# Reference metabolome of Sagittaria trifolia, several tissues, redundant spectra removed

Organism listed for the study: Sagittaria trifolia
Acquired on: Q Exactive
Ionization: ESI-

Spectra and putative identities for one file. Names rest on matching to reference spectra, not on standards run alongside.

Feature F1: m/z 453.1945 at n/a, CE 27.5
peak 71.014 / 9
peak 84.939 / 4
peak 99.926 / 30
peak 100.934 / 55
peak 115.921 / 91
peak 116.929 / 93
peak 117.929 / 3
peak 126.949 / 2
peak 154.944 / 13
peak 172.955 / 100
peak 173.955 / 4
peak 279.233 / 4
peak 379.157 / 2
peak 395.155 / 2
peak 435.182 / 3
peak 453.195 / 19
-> Not annotated.

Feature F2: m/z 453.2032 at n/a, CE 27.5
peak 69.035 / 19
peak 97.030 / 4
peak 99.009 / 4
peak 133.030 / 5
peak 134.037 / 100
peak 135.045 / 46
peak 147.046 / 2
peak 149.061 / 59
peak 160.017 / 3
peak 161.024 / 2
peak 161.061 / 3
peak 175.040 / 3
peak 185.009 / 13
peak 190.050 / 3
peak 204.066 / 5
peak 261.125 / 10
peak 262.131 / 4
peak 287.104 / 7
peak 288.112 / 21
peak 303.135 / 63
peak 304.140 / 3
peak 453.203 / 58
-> Composition C25H29N2O6-; not identified further. Class: Cinnamic acids and derivatives.
Peaks:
69.035: C4H5O-
133.030: C8H5O2-
134.037: C8H6O2-•
135.045: C8H7O2-
149.061: C9H9O2-
185.009: C7H5O6-
204.066: C11H10NO3-
261.125: C14H17N2O3-
287.104: C15H15N2O4-
288.112: C15H16N2O4-•
303.135: C16H19N2O4-
453.203: C25H29N2O6- (precursor)

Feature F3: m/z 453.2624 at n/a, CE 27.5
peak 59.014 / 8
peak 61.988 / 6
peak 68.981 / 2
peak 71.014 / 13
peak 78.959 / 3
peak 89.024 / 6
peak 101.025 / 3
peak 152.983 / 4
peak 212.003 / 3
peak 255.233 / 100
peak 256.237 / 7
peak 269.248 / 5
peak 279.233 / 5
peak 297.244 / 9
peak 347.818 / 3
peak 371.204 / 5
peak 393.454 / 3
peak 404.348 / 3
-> Likely formula C22H42O7 ([M+Cl]-, ion C22H42ClO7-).
Chance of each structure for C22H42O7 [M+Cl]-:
CCCCCCCCCCCCCCCC(=O)OCC1OC(O)C(O)C(O)C1O (0.08)
3,4,5-trihydroxy-6-(hydroxymethyl)oxan-2-yl hexadecanoate, CCCCCCCCCCCCCCCC(=O)OC1OC(CO)C(O)C(O)C1O (0.06)
CCCCCCCCCCCCCCCC(=O)OC(C=O)C(O)C(O)C(O)CO (0.06)
CCCCCCCCCCCCCCCC(=O)OC(C(O)C=O)C(O)C(O)CO (in silico) (0.05)
other (0.75)
Peaks:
59.014: C2H3O2-
71.014: C3H3O2-
89.024: C3H5O3-
255.233: C16H31O2-
269.248: C17H33O2-
297.244: C18H33O3-

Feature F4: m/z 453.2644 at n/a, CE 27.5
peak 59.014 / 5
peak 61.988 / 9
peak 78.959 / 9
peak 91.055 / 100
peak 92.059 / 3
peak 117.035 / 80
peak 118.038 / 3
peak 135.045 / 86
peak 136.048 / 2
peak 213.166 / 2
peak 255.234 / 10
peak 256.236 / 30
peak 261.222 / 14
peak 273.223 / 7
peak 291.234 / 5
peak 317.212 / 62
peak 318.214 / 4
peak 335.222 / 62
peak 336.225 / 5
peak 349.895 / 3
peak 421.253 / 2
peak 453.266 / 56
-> Composition C28H37O5-; not identified further. Class: Prenol lipids.
Peaks:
59.014: C2H3O2-
91.055: C7H7-
117.035: C8H5O-
135.045: C8H7O2-
255.234: C16H31O2-
261.222: C18H29O-
273.223: C19H29O-
291.234: C19H31O2-
317.212: C20H29O3-
335.222: C20H31O4-
453.266: C28H37O5- (precursor)

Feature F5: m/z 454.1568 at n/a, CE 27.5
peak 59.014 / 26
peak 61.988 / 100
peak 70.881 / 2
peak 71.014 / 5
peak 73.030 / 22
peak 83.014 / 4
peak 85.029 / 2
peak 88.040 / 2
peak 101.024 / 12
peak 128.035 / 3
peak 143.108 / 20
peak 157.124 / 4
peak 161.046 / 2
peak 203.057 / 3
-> Precursor ion composition C17H28NO13-; no structure assigned.
Peaks:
59.014: C2H3O2-
71.014: C3H3O2-
73.030: C3H5O2-
101.024: C4H5O3-
143.108: C8H15O2-

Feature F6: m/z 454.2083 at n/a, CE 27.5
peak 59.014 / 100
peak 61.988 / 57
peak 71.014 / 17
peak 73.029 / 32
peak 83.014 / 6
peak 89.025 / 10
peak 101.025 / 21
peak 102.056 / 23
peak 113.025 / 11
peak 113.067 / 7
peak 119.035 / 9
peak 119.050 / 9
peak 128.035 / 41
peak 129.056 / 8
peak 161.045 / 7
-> The ion is best explained as C22H32NO9-.
Peaks:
59.014: C2H3O2-
71.014: C3H3O2-
73.029: C3H5O2-
83.014: C4H3O2-
89.025: C3H5O3-
101.025: C4H5O3-
102.056: C4H8NO2-
113.025: C5H5O3-
119.035: C4H7O4-
119.050: C8H7O-
128.035: C5H6NO3-
129.056: C6H9O3-
161.045: C6H9O5-

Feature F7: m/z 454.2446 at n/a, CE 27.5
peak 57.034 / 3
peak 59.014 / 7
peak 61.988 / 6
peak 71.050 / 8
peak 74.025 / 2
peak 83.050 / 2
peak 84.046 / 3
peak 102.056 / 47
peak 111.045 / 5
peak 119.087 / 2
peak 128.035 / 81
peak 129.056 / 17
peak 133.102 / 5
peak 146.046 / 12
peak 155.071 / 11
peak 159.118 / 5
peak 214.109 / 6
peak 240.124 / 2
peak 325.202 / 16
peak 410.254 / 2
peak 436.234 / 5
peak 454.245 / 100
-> Likely formula C23H37NO8 ([M-H]-, ion C23H36NO8-).
Peaks:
59.014: C2H3O2-
71.050: C4H7O-
102.056: C4H8NO2-
111.045: C6H7O2-
128.035: C5H6NO3-
129.056: C6H9O3-
133.102: C10H13-
146.046: C5H8NO4-
155.071: C8H11O3-
159.118: C12H15-
214.109: C10H16NO4-
325.202: C18H29O5-
436.234: C23H34NO7-
454.245: C23H36NO8- (precursor)

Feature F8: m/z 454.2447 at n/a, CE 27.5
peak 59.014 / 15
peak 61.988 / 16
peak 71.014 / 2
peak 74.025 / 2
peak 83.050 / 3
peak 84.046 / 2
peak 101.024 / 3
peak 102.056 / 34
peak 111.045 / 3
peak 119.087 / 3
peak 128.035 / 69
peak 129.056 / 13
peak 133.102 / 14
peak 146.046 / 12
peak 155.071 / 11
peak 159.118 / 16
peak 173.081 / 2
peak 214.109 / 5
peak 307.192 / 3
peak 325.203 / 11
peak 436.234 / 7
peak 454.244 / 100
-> Composition C23H36NO8-; not identified further.
Peaks:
59.014: C2H3O2-
102.056: C4H8NO2-
111.045: C6H7O2-
128.035: C5H6NO3-
129.056: C6H9O3-
133.102: C10H13-
146.046: C5H8NO4-
155.071: C8H11O3-
159.118: C12H15-
214.109: C10H16NO4-
325.203: C18H29O5-
436.234: C23H34NO7-
454.244: C23H36NO8- (precursor)

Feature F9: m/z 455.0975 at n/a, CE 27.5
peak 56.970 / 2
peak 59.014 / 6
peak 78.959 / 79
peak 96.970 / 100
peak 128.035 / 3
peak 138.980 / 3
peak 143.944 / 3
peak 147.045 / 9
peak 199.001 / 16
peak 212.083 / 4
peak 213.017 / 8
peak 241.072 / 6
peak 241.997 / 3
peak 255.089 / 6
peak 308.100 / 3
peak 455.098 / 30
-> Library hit: flavin mononucleotide; C17H21N4O9P; [M-H]-; OC(COP(=O)(O)O)C(O)C(O)Cn1c2nc(=O)[nH]c(=O)c-2nc2cc(C)c(C)cc21.
Peaks:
78.959: O3P- metaphosphate
96.970: H2O4P- dihydrogen phosphate
138.980: C2H4O5P-
199.001: C4H8O7P- (*C(O)C(O)C(O)COP(=O)(O)O)
212.083: C12H10N3O-
213.017: C5H10O7P- (*CC(O)C(O)C(O)COP(=O)(O)O)
241.072: C11H13O6-
255.089: C13H11N4O2- (*Cn1c2nc(=O)[nH]c(=O)c-2nc2cc(C)c(C)cc21)
455.098: C17H20N4O9P- (precursor)

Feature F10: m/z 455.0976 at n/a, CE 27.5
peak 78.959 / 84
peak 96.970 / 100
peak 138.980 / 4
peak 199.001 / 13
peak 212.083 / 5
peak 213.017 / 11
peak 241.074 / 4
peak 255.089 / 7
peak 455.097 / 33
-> C17H21N4O9P, seen as [M-H]-. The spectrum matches flavin mononucleotide, Cc1cc2nc3c(=O)[nH]c(=O)nc-3n(CC(O)C(O)C(O)COP(=O)(O)O)c2cc1C (MSI level 2).
Peaks:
78.959: O3P- metaphosphate
96.970: H2O4P- dihydrogen phosphate
138.980: C2H4O5P-
199.001: C4H8O7P- (*C(O)C(O)C(O)COP(=O)(O)O)
212.083: C12H10N3O-
213.017: C5H10O7P- (*CC(O)C(O)C(O)COP(=O)(O)O)
241.074: C12H9N4O2- (*n1c2nc(=O)[nH]c(=O)c-2nc2cc(C)c(C)cc21)
255.089: C13H11N4O2- (*Cn1c2nc(=O)[nH]c(=O)c-2nc2cc(C)c(C)cc21)
455.097: C17H20N4O9P- (precursor)

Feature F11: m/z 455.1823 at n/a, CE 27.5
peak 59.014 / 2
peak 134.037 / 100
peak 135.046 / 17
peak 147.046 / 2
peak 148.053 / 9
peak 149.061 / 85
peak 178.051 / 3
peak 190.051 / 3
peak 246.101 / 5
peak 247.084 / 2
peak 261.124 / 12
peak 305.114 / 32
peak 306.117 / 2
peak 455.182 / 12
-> Composition C24H27N2O7-; not identified further.
Peaks:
134.037: C8H6O2-•
135.046: C8H7O2-
149.061: C9H9O2-
261.124: C14H17N2O3-
305.114: C15H17N2O5-
455.182: C24H27N2O7- (precursor)

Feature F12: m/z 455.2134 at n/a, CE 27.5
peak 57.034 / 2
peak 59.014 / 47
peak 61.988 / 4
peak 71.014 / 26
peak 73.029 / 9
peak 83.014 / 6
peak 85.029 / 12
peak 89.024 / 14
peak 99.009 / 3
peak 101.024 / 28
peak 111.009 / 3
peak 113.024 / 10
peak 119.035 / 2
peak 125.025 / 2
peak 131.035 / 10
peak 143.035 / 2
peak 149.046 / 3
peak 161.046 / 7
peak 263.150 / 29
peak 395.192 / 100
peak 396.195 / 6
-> Composition C19H35O12-; not identified further.
Peaks:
59.014: C2H3O2-
71.014: C3H3O2-
73.029: C3H5O2-
83.014: C4H3O2-
85.029: C4H5O2-
89.024: C3H5O3-
101.024: C4H5O3-
113.024: C5H5O3-
131.035: C5H7O4-
161.046: C6H9O5-
263.150: C12H23O6-
395.192: C17H31O10-

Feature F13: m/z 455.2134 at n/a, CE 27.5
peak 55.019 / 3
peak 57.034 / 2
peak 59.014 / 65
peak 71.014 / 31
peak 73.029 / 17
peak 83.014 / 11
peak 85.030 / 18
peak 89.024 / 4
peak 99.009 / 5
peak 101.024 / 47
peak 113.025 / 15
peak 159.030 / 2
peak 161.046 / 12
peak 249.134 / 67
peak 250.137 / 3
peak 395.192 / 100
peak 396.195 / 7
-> Composition C19H35O12-; not identified further.
Peaks:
59.014: C2H3O2-
71.014: C3H3O2-
73.029: C3H5O2-
83.014: C4H3O2-
85.030: C4H5O2-
99.009: C4H3O3-
101.024: C4H5O3-
113.025: C5H5O3-
161.046: C6H9O5-
249.134: C11H21O6-
395.192: C17H31O10-

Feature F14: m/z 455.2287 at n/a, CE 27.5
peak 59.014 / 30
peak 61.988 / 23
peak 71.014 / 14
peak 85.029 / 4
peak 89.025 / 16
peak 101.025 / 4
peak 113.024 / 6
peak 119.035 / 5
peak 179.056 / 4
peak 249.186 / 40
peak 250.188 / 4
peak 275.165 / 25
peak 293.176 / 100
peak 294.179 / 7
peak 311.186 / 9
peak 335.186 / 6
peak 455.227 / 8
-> Composition C23H35O9-; not identified further.
Peaks:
59.014: C2H3O2-
71.014: C3H3O2-
89.025: C3H5O3-
101.025: C4H5O3-
113.024: C5H5O3-
119.035: C4H7O4-
249.186: C16H25O2-
275.165: C17H23O3-
293.176: C17H25O4-
311.186: C17H27O5-
335.186: C19H27O5-
455.227: C23H35O9- (precursor)

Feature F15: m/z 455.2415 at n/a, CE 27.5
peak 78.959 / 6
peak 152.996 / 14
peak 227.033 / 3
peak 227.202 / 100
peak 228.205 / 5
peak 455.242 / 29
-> Level 3: LPG 14:0 | C20H41O9P | [M-H]-. Branching and the place of the chain on the backbone are not determined.
Peaks:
78.959: O3P-
152.996: C3H6O5P-
227.202: C14H27O2-
455.242: C20H40O9P- (precursor)

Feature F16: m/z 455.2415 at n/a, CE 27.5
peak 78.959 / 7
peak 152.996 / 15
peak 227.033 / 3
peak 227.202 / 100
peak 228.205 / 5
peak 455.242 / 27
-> Lipid: LPG 14:0 (C20H41O9P, [M-H]-). Branching and the place of the chain on the backbone are not determined.
Peaks:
78.959: O3P-
152.996: C3H6O5P-
227.202: C14H27O2-
455.242: C20H40O9P- (precursor)

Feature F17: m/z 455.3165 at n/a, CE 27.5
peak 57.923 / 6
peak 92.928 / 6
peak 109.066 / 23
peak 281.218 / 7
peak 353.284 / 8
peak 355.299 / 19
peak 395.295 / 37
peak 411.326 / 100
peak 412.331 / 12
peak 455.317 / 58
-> Composition C29H43O4-; not identified further.
Peaks:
109.066: C7H9O-
395.295: C27H39O2-
411.326: C28H43O2-
455.317: C29H43O4- (precursor)

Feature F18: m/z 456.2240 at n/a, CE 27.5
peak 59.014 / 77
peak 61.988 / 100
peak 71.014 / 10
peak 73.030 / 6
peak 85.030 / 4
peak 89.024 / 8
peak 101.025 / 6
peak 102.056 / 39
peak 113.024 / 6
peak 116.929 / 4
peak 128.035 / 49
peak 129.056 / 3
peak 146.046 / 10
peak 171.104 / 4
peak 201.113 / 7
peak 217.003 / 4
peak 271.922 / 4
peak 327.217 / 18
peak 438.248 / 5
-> Level 4: C22H34NO9-.
Peaks:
59.014: C2H3O2-
71.014: C3H3O2-
73.030: C3H5O2-
85.030: C4H5O2-
89.024: C3H5O3-
101.025: C4H5O3-
102.056: C4H8NO2-
113.024: C5H5O3-
128.035: C5H6NO3-
146.046: C5H8NO4-
201.113: C10H17O4-

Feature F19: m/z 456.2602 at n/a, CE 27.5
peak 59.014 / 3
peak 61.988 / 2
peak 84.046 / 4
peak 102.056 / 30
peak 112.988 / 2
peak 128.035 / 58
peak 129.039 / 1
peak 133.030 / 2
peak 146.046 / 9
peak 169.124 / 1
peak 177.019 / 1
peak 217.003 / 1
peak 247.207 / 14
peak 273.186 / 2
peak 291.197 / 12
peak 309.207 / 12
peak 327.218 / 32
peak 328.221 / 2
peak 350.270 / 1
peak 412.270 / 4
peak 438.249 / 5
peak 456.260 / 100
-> Composition C23H38NO8-; not identified further. Class: Carboxylic acids and derivatives.
Peaks:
59.014: C2H3O2-
84.046: C4H6NO-
102.056: C4H8NO2-
128.035: C5H6NO3-
133.030: C8H5O2-
146.046: C5H8NO4-
247.207: C17H27O-
291.197: C18H27O3-
309.207: C18H29O4-
327.218: C18H31O5-
412.270: C22H38NO6-
456.260: C23H38NO8- (precursor)

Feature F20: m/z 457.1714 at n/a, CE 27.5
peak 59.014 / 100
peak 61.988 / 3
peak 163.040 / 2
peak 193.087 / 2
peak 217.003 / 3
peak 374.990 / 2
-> Composition C21H29O11-; not identified further.
Peaks:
59.014: C2H3O2-

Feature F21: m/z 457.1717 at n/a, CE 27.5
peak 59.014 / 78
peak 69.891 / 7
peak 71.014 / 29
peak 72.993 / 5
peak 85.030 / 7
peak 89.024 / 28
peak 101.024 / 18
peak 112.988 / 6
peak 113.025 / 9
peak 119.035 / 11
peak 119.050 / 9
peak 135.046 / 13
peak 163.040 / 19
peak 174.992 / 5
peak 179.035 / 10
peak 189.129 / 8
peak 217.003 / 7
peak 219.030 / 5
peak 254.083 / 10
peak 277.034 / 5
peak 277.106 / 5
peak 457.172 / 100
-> Likely formula C21H30O11 ([M-H]-, ion C21H29O11-).
Peaks:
59.014: C2H3O2-
71.014: C3H3O2-
72.993: C2HO3-
85.030: C4H5O2-
89.024: C3H5O3-
101.024: C4H5O3-
112.988: C4HO4-
113.025: C5H5O3-
119.035: C4H7O4-
119.050: C8H7O-
135.046: C8H7O2-
163.040: C9H7O3-
179.035: C9H7O4-
189.129: C13H17O-
219.030: C11H7O5-
457.172: C21H29O11- (precursor)

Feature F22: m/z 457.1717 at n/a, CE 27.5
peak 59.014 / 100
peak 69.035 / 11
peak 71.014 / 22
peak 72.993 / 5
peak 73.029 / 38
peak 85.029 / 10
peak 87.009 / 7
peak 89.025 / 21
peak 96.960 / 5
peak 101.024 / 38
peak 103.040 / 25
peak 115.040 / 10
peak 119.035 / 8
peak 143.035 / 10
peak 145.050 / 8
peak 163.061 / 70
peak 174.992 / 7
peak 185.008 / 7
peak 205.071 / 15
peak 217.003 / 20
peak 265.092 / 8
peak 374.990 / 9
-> Level 3: related to the [M+HCOO]- ion of 2-Phenylethyl D-rutinoside, CC1OC(OCC2OC(OCCc3ccccc3)C(O)C(O)C2O)C(O)C(O)C1O, with -H2O (-18.0106 Da). That gives C21H29O11-. Treat the relationship as a lead only.
Peaks:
59.014: C2H3O2-
69.035: C4H5O-
71.014: C3H3O2-
73.029: C3H5O2-
85.029: C4H5O2-
87.009: C3H3O3-
89.025: C3H5O3-
101.024: C4H5O3-
103.040: C4H7O3-
115.040: C5H7O3-
119.035: C4H7O4-
143.035: C6H7O4-
145.050: C6H9O4-
163.061: C6H11O5-
205.071: C8H13O6-
265.092: C10H17O8-

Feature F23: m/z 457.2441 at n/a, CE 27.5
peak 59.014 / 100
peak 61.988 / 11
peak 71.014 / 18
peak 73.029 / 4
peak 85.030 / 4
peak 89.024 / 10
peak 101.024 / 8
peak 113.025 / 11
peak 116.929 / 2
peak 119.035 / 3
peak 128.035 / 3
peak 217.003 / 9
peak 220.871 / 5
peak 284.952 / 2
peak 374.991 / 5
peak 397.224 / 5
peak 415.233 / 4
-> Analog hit: a known compound | CC1=CC2C(CC1OC1OC(CO)C(O)C(O)C1O)C(C)CC(=O)C2C(C)C | [M+HCOO]- | delta +14.0157 | +CH2. Ion C23H37O9-, neutral C22H36O7. Reads as one more CH2 (methylated form or homolog). Treat the relationship as a lead only.
Peaks:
59.014: C2H3O2-
71.014: C3H3O2-
73.029: C3H5O2-
85.030: C4H5O2-
89.024: C3H5O3-
101.024: C4H5O3-
113.025: C5H5O3-
397.224: C21H33O7-

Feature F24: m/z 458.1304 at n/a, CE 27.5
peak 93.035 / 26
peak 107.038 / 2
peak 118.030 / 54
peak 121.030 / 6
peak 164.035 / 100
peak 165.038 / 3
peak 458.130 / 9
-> Level 4: C19H25NO12 | [M-H]-.
Peaks:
93.035: C6H5O-
118.030: C7H4NO-
121.030: C7H5O2-
164.035: C8H6NO3-
458.130: C19H24NO12- (precursor)

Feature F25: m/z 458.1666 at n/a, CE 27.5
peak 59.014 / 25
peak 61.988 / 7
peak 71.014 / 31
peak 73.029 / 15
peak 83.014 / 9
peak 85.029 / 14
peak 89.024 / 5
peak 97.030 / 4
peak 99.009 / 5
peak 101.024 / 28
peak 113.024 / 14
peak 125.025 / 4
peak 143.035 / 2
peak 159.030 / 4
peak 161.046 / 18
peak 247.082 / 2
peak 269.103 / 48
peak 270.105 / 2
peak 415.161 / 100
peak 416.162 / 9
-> Ion formula probably C20H28NO11-.
Peaks:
59.014: C2H3O2-
71.014: C3H3O2-
73.029: C3H5O2-
83.014: C4H3O2-
85.029: C4H5O2-
89.024: C3H5O3-
99.009: C4H3O3-
101.024: C4H5O3-
113.024: C5H5O3-
125.025: C6H5O3-
161.046: C6H9O5-
269.103: C13H17O6-
415.161: C19H27O10-
